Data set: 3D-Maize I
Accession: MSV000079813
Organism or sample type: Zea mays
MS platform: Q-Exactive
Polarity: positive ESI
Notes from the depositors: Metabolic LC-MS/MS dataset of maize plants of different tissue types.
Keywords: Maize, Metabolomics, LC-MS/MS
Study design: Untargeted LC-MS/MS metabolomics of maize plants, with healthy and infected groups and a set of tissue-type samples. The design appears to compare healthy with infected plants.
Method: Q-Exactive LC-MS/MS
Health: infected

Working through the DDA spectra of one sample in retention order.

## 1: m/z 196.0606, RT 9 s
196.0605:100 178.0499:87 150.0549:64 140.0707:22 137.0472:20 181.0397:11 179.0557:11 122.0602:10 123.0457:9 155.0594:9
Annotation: C9H10NO4+; most likely C9H9NO4 as [M+H]+. No structure assigned.
Peaks:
- 122.0602 C7H8NO+
- 137.0472 C7H7NO2+•
- 140.0707 C7H10NO2+
- 150.0549 C8H8NO2+
- 178.0499 C9H8NO3+
- 196.0605 C9H10NO4+ (precursor)
Possible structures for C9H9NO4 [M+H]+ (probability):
- 2-Hydroxy-7-methoxy-2H-1,4-benzoxazin-3(4H)-one, COc1ccc2c(c1)OC(O)C(=O)N2, p=37%
- other, p=63%

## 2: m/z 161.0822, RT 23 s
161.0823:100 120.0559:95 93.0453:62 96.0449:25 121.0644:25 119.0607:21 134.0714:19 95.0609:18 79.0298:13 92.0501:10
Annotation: Ion formula C8H9N4+; adduct and structure open.
Peaks:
- 79.0298 C4H3N2+
- 92.0501 C6H6N+
- 93.0453 C5H5N2+
- 95.0609 C5H7N2+
- 119.0607 C7H7N2+
- 120.0559 C6H6N3+
- 121.0644 C6H7N3+•
- 134.0714 C7H8N3+
- 161.0823 C8H9N4+ (precursor)

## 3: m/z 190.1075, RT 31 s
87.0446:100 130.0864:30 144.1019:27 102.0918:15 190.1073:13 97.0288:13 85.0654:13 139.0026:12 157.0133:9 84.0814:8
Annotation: Ion formula C8H16NO4+; adduct and structure open.
Peaks:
- 84.0814 C5H10N+
- 85.0654 C5H9O+
- 87.0446 C4H7O2+
- 97.0288 C5H5O2+
- 102.0918 C5H12NO+
- 130.0864 C6H12NO2+
- 144.1019 C7H14NO2+
- 190.1073 C8H16NO4+ (precursor)

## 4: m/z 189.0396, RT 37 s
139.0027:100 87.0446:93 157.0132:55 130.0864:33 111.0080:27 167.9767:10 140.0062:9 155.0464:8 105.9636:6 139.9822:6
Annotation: C7H9O6+; most likely C7H8O6 as [M+H]+. No structure assigned.
Peaks:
- 87.0446 C4H7O2+
- 111.0080 C5H3O3+
- 157.0132 C6H5O5+
Possible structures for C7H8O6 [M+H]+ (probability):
- 2-(2-methoxy-2-oxoethylidene)butanedioic acid, COC(=O)C=C(CC(=O)O)C(=O)O, p=26%
- 3-(methoxycarbonyl)pent-2-enedioic acid, COC(=O)C(=CC(=O)O)CC(=O)O, p=13%
- other, p=61%

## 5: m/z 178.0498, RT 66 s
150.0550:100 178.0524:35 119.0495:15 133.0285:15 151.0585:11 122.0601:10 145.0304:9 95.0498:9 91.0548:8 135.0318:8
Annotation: Ion formula C9H8NO3+; adduct and structure open.
Peaks:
- 91.0548 C7H7+
- 95.0498 C6H7O+
- 119.0495 C8H7O+
- 122.0601 C7H8NO+
- 133.0285 C8H5O2+
- 150.0550 C8H8NO2+
Possible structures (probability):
- 5-Methoxyisatin, COc1ccc2c(c1)C(=O)C(=O)N2 as [M+H]+, p=10%
- 2-Hydroxy-7-methoxy-2H-1,4-benzoxazin-3(4H)-one, COc1ccc2c(c1)OC(O)C(=O)N2 as [M+H-H2O]+, p=3%
- other, p=87%

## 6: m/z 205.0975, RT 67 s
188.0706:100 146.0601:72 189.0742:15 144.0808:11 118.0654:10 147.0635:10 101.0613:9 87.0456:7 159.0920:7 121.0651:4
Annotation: [M+H]+ of Tryptophan (C11H12N2O2); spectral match. NC(Cc1c[nH]c2ccccc12)C(=O)O The isomer O=C(O)CNCc1c[nH]c2ccccc12 fits about as well.
Peaks:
- 118.0654 C8H8N+
- 144.0808 C10H10N+
- 146.0601 C9H8NO+
- 159.0920 C10H11N2+
- 188.0706 C11H10NO2+

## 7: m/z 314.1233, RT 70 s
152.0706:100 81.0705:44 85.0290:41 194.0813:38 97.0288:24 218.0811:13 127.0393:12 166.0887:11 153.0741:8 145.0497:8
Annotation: Ion formula C14H20NO7+; adduct and structure open.
Peaks:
- 81.0705 C6H9+
- 85.0290 C4H5O2+
- 97.0288 C5H5O2+
- 127.0393 C6H7O3+
- 145.0497 C6H9O4+
- 152.0706 C8H10NO2+
- 194.0813 C10H12NO3+
- 218.0811 C12H12NO3+

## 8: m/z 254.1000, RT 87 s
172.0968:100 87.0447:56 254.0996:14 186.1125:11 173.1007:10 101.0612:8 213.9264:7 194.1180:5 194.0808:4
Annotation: C10H17NNaO5+; most likely C10H17NO5 as [M+Na]+. No structure assigned. This ion alone may not settle the call.
Peaks:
- 87.0447 C4H7O2+
- 172.0968 C8H14NO3+
- 186.1125 C9H16NO3+
- 194.0808 C10H12NO3+
- 254.0996 C10H17NNaO5+ (precursor)

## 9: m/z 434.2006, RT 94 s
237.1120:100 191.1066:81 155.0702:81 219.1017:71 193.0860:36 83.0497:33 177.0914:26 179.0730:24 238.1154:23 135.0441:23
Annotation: Ion formula C19H32NO10+; adduct and structure open.
Peaks:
- 83.0497 C5H7O+
- 135.0441 C8H7O2+
- 155.0702 C8H11O3+
- 177.0914 C11H13O2+
- 179.0730 C13H9N+•
- 191.1066 C12H15O2+
- 193.0860 C11H13O3+
- 219.1017 C13H15O3+
- 237.1120 C13H17O4+

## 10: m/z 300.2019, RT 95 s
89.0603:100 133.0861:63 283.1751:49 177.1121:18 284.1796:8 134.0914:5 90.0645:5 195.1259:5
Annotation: C12H26O7, seen as [M+NH4]+; assigned to Hexaethylene glycol, OCCOCCOCCOCCOCCOCCO.
Peaks:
- 89.0603 C4H9O2+ (piece *CCOCCO)
- 133.0861 C6H13O3+ (piece *CCOCCOCCO)
- 283.1751 C12H27O7+
Possible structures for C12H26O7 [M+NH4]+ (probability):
- Hexaethylene glycol, OCCOCCOCCOCCOCCOCCO, p=94%
- other, p=6%

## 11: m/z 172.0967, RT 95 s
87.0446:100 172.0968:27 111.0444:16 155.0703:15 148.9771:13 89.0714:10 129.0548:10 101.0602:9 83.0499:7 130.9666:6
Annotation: Ion formula C8H14NO3+; adduct and structure open. May be an in-source fragment.
Peaks:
- 83.0499 C5H7O+
- 87.0446 C4H7O2+
- 101.0602 C5H9O2+
- 111.0444 C6H7O2+
- 129.0548 C6H9O3+
- 155.0703 C8H11O3+
- 172.0968 C8H14NO3+ (precursor)

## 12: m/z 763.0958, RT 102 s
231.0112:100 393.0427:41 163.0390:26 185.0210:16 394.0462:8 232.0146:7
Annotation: Ion formula C30H28NaO22+; adduct and structure open.
Peaks:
- 163.0390 C9H7O3+
- 185.0210 C9H6NaO3+
- 231.0112 C6H8NaO8+
- 393.0427 C15H14NaO11+
Possible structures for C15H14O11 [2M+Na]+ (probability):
- 2-O-Caffeoylhydroxycitric acid, O=C(O)CC(O)(C(=O)O)C(OC(=O)C=Cc1ccc(O)c(O)c1)C(=O)O, p=30%
- other, p=70%

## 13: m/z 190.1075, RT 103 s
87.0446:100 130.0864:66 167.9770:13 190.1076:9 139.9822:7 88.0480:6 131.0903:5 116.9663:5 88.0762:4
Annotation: Ion formula C8H16NO4+; adduct and structure open. Likely class: Carboxylic acids and derivatives.
Peaks:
- 87.0446 C4H7O2+
- 88.0762 C4H10NO+
- 130.0864 C6H12NO2+
- 190.1076 C8H16NO4+ (precursor)

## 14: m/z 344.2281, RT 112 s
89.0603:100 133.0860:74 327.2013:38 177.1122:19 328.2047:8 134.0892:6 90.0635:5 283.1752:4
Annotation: C14H30O8, seen as [M+NH4]+; assigned to heptaethylene glycol, OCCOCCOCCOCCOCCOCCOCCO. Likely class: Organooxygen compounds.
Peaks:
- 89.0603 C4H9O2+ (piece *CCOCCO)
- 133.0860 C6H13O3+ (piece *CCOCCOCCO)
- 177.1122 C8H17O4+ (piece *CCOCCOCCOCCO)
- 283.1752 C12H27O7+ (piece *OCCOCCOCCOCCOCCOCCO)
- 327.2013 C14H31O8+
Possible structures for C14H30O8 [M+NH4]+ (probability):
- heptaethylene glycol, OCCOCCOCCOCCOCCOCCOCCO, p=96%
- other, p=4%

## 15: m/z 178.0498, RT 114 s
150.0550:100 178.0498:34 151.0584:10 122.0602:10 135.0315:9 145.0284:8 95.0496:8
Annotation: Ion formula C9H8NO3+; adduct and structure open.
Peaks:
- 95.0496 C6H7O+
- 122.0602 C7H8NO+
- 150.0550 C8H8NO2+
- 178.0498 C9H8NO3+ (precursor)

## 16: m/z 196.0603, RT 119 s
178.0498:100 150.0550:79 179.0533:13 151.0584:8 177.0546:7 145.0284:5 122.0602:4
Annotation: Ion formula C9H10NO4+; adduct and structure open. May be an in-source fragment.
Peaks:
- 122.0602 C7H8NO+
- 150.0550 C8H8NO2+
- 178.0498 C9H8NO3+

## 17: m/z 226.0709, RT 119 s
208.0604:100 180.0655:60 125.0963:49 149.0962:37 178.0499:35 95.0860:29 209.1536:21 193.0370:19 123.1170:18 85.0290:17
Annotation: C10H12NO5+; most likely C10H11NO5 as [M+H]+. No structure assigned.
Peaks:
- 85.0290 C4H5O2+
- 95.0860 C7H11+
- 178.0499 C9H8NO3+
- 180.0655 C9H10NO3+
- 193.0370 C9H7NO4+•
- 208.0604 C10H10NO4+
Possible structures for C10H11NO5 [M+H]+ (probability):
- HM2BOA, COc1ccc2c(c1OC)OC(O)C(=O)N2, p=35%
- COc1c(CO)ccc2c1OC(O)C(=O)N2, p=6%
- 7-amino-3-hydroxy-4,6-dimethoxy-3H-2-benzofuran-1-one, COc1cc(OC)c2c(c1N)C(=O)OC2O, p=5%
- other, p=54%

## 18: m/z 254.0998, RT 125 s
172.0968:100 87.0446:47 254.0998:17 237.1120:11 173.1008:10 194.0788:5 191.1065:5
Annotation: C10H17NNaO5+; most likely C10H17NO5 as [M+Na]+. No structure assigned. This ion alone may not settle the call.
Peaks:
- 87.0446 C4H7O2+
- 172.0968 C8H14NO3+
- 194.0788 C8H13NNaO3+
- 254.0998 C10H17NNaO5+ (precursor)

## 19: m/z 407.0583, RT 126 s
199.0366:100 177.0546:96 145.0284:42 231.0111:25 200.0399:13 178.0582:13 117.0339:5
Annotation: C16H16NaO11+; most likely C16H16O11 as [M+Na]+. No structure assigned.
Peaks:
- 117.0339 C8H5O+
- 145.0284 C9H5O2+
- 177.0546 C10H9O3+
- 199.0366 C10H8NaO3+
- 231.0111 C6H8NaO8+
Possible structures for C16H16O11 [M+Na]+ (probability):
- 2-Feruloylhydroxycitric acid, COc1cc(C=CC(=O)OC(C(=O)O)C(O)(CC(=O)O)C(=O)O)ccc1O, p=45%
- other, p=55%

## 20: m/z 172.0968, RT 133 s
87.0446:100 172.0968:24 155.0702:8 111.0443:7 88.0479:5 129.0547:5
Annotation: Ion formula C8H14NO3+; adduct and structure open.
Peaks:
- 87.0446 C4H7O2+
- 111.0443 C6H7O2+
- 129.0547 C6H9O3+
- 155.0702 C8H11O3+
- 172.0968 C8H14NO3+ (precursor)

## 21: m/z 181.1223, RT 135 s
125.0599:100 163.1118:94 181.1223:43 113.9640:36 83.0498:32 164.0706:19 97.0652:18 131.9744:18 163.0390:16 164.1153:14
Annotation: C11H17O2+; most likely C11H16O2 as [M+H]+. No structure assigned.
Peaks:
- 83.0498 C5H7O+
- 97.0652 C6H9O+
- 125.0599 C7H9O2+
- 163.1118 C11H15O+
- 181.1223 C11H17O2+ (precursor)

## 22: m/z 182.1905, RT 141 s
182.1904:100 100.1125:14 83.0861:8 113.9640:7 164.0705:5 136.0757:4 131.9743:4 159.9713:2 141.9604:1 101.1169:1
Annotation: Ion formula C12H24N+; adduct and structure open.
Peaks:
- 83.0861 C6H11+
- 100.1125 C6H14N+
- 182.1904 C12H24N+ (precursor)

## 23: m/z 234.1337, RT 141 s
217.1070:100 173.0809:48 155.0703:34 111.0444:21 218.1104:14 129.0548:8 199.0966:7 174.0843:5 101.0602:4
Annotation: Ion formula C10H20NO5+; adduct and structure open.
Peaks:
- 101.0602 C5H9O2+
- 111.0444 C6H7O2+
- 129.0548 C6H9O3+
- 155.0703 C8H11O3+
- 173.0809 C8H13O4+
- 199.0966 C10H15O4+
- 217.1070 C10H17O5+

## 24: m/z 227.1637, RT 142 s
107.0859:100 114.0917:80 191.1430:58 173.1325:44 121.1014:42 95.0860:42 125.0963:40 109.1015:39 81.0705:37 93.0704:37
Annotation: C13H23O3+; most likely C13H22O3 as [M+H]+. No structure assigned.
Peaks:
- 81.0705 C6H9+
- 93.0704 C7H9+
- 95.0860 C7H11+
- 107.0859 C8H11+
- 109.1015 C8H13+
- 121.1014 C9H13+
- 125.0963 C8H13O+
- 173.1325 C13H17+
- 191.1430 C13H19O+

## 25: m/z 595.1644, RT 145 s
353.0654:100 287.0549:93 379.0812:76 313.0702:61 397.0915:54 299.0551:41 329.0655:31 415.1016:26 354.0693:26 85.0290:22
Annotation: Ion formula C27H31O15+; adduct and structure open.
Peaks:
- 85.0290 C4H5O2+
- 287.0549 C15H11O6+
- 299.0551 C16H11O6+
- 313.0702 C17H13O6+
- 329.0655 C17H13O7+
- 353.0654 C19H13O7+
- 397.0915 C21H17O8+
- 415.1016 C21H19O9+

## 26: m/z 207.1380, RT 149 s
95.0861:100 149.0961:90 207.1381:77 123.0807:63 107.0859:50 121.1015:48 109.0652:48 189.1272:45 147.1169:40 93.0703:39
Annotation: Ion formula C13H19O2+; adduct and structure open.
Peaks:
- 93.0703 C7H9+
- 95.0861 C7H11+
- 107.0859 C8H11+
- 109.0652 C7H9O+
- 121.1015 C9H13+
- 123.0807 C8H11O+
- 147.1169 C11H15+
- 149.0961 C10H13O+
- 189.1272 C13H17O+
- 207.1381 C13H19O2+ (precursor)

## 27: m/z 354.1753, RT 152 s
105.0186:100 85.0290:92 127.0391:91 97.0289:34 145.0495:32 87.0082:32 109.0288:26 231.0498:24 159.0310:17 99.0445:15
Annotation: C14H28NO9+; most likely C14H24O9 as [M+NH4]+. No structure assigned.
Peaks:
- 85.0290 C4H5O2+
- 87.0082 C3H3O3+
- 97.0289 C5H5O2+
- 99.0445 C5H7O2+
- 105.0186 C3H5O4+
- 109.0288 C6H5O2+
- 127.0391 C6H7O3+
- 145.0495 C6H9O4+
- 159.0310 C9H5NO2+•
Possible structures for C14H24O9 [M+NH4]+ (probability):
- CC(C)CCOC1OC(COC(=O)CC(=O)O)C(O)C(O)C1O (in silico), p=7%
- CCCCCOC1OC(COC(=O)CC(=O)O)C(O)C(O)C1O (in silico), p=5%
- other, p=88%

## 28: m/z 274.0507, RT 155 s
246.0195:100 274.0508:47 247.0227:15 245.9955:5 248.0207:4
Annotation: No annotation.

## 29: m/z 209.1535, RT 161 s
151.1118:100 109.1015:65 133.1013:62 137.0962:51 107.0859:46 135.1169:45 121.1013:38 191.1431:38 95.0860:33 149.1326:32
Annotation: Ion formula C13H21O2+; adduct and structure open.
Peaks:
- 95.0860 C7H11+
- 107.0859 C8H11+
- 109.1015 C8H13+
- 121.1013 C9H13+
- 133.1013 C10H13+
- 135.1169 C10H15+
- 137.0962 C9H13O+
- 149.1326 C11H17+
- 151.1118 C10H15O+
- 191.1431 C13H19O+

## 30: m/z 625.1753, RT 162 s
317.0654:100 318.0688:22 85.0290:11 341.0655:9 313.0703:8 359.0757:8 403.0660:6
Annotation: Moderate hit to isorhamnetin-3-O-rutinoside, c1(-c2ccc(O)c(OC)c2)oc2cc(O)cc(O)c2c(=O)c1OC1OC(COC2OC(C)C(O)C(O)C2O)C(O)C(O)C1O; C28H32O16 as [M+H]+. The formula is firmer than the structure. Could also be Isorhamnetin 3-O-neohesperidoside (COc1cc(-c2oc3cc(O)cc(O)c3c(=O)c2OC2OC(CO)C(O)C(O)C2OC2OC(C)C(O)C(O)C2O)ccc1O).
Peaks:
- 85.0290 C4H5O2+
- 317.0654 C16H13O7+

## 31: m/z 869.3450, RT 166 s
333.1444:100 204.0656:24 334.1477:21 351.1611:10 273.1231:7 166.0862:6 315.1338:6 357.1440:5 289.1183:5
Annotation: No confident match or formula.

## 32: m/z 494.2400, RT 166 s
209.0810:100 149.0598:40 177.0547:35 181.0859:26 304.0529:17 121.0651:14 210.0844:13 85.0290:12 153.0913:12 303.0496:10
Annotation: C25H36NO9+; most likely C25H32O9 as [M+NH4]+. No structure assigned.
Peaks:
- 85.0290 C4H5O2+
- 121.0651 C8H9O+
- 149.0598 C9H9O2+
- 153.0913 C9H13O2+
- 177.0547 C10H9O3+
- 181.0859 C10H13O3+
- 209.0810 C11H13O4+
Possible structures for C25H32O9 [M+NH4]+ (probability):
- COc1cc(C(OC(C)=O)C(C)Oc2c(OC)cc(C=CCO)cc2OC)cc(OC)c1OC, p=12%
- other, p=88%

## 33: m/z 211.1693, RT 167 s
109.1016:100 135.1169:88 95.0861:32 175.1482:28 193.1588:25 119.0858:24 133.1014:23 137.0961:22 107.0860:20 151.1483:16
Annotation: Ion formula C13H23O2+; adduct and structure open.
Peaks:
- 95.0861 C7H11+
- 107.0860 C8H11+
- 109.1016 C8H13+
- 133.1014 C10H13+
- 135.1169 C10H15+
- 137.0961 C9H13O+
- 151.1483 C11H19+
- 175.1482 C13H19+
- 193.1588 C13H21O+

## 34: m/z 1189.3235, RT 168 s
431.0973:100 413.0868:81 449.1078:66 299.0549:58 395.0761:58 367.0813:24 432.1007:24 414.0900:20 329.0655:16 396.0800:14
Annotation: Ion formula C54H61O30+; adduct and structure open.
Peaks:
- 299.0549 C16H11O6+
- 329.0655 C17H13O7+
- 367.0813 C20H15O7+
- 395.0761 C21H15O8+
- 413.0868 C21H17O9+
- 431.0973 C21H19O10+
- 449.1078 C21H21O11+

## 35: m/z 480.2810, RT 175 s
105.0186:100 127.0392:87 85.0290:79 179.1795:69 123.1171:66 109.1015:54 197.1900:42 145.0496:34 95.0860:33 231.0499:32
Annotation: C22H42NO10+; most likely C22H38O10 as [M+NH4]+. No structure assigned.
Peaks:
- 85.0290 C4H5O2+
- 95.0860 C7H11+
- 105.0186 C3H5O4+
- 109.1015 C8H13+
- 123.1171 C9H15+
- 127.0392 C6H7O3+
- 145.0496 C6H9O4+
- 179.1795 C13H23+
- 197.1900 C13H25O+
- 231.0499 C9H11O7+

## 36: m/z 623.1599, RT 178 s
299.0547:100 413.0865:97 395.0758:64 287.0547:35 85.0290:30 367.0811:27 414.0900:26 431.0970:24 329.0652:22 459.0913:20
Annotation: C28H31O16+; most likely C28H30O16 as [M+H]+. No structure assigned.
Peaks:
- 85.0290 C4H5O2+
- 287.0547 C15H11O6+
- 299.0547 C16H11O6+
- 329.0652 C17H13O7+
- 367.0811 C20H15O7+
- 395.0758 C21H15O8+
- 413.0865 C21H17O9+
- 431.0970 C21H19O10+
- 459.0913 C22H19O11+

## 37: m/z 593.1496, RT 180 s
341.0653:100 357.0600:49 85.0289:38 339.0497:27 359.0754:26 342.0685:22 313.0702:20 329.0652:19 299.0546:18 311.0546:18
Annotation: C27H29O15+; most likely C27H28O15 as [M+H]+. No structure assigned.
Peaks:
- 85.0289 C4H5O2+
- 299.0546 C16H11O6+
- 311.0546 C17H11O6+
- 313.0702 C17H13O6+
- 329.0652 C17H13O7+
- 339.0497 C18H11O7+
- 341.0653 C18H13O7+
- 357.0600 C18H13O8+
- 359.0754 C18H15O8+

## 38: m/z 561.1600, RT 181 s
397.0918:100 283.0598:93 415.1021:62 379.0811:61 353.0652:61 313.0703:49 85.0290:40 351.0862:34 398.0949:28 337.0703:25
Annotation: cassiaoccidentalin A, CC1OC(c2c(O)cc3oc(-c4ccc(O)cc4)cc(=O)c3c2O)C(OC2OC(C)C(O)C(O)C2O)C(=O)C1O or a close isomer (C27H28O13, [M+H]+).
Peaks:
- 85.0290 C4H5O2+
- 283.0598 C16H11O5+
- 313.0703 C17H13O6+
- 337.0703 C19H13O6+
- 351.0862 C20H15O6+
- 353.0652 C19H13O7+
- 379.0811 C21H15O7+
- 397.0918 C21H17O8+
- 415.1021 C21H19O9+
Possible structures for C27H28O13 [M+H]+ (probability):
- cassiaoccidentalin A, CC1OC(c2c(O)cc3oc(-c4ccc(O)cc4)cc(=O)c3c2O)C(OC2OC(C)C(O)C(O)C2O)C(=O)C1O, p=17%
- CC1OC(c2c(O)cc(O)c3c(=O)cc(-c4ccc(O)cc4)oc23)C(OC2OC(C)C(O)C(O)C2O)C(=O)C1O, p=4%
- other, p=79%
